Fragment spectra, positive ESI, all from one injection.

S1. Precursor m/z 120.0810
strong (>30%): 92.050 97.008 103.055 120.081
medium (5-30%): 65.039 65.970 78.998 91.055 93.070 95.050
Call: Ion formula C8H10N+; adduct and structure open. Estimated probability 1.00. Elutes at 276 s. Collision energy 55.
Assigned peaks: 65.039 C5H5+ | 91.055 C7H7+ | 92.050 C6H6N+ | 93.070 C7H9+ | 103.055 C8H7+ | 120.081 C8H10N+ precursor

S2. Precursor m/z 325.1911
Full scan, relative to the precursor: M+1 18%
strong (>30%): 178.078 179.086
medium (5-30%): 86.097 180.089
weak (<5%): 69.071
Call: Ion formula C20H25N2O2+; adduct and structure open. Estimated probability 1.00. Elutes at 278 s. Collision energy 55.
Assigned peaks: 86.097 C5H12N+ | 178.078 C14H10+• | 179.086 C14H11+

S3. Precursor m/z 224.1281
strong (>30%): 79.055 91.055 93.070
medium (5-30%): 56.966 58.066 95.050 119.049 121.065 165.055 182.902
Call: Ion formula C12H18NO3+; adduct and structure open. Estimated probability 1.00. Elutes at 279 s. Collision energy 55.
Assigned peaks: 79.055 C6H7+ | 91.055 C7H7+ | 93.070 C7H9+ | 95.050 C6H7O+ | 119.049 C8H7O+ | 121.065 C8H9O+ | 165.055 C9H9O3+

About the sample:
Source: Bacteroides thetaiotaomicron
Acquired on: Thermo Q-Exactive HF
Preparation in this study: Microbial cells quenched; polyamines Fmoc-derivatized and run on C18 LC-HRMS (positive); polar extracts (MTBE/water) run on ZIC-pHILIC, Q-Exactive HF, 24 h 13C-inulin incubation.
Sample metadata: material: microbial cells; method: Fmoc-derivatization-LC-HRMS; treatment: 13C-labelled inulin tracer; strain: ATCC 29148; time: 24 h
Title: Investigation of polyamine biosynthesis and metabolism in gut microbiome by stale isotope resolved metabolomics
Accession: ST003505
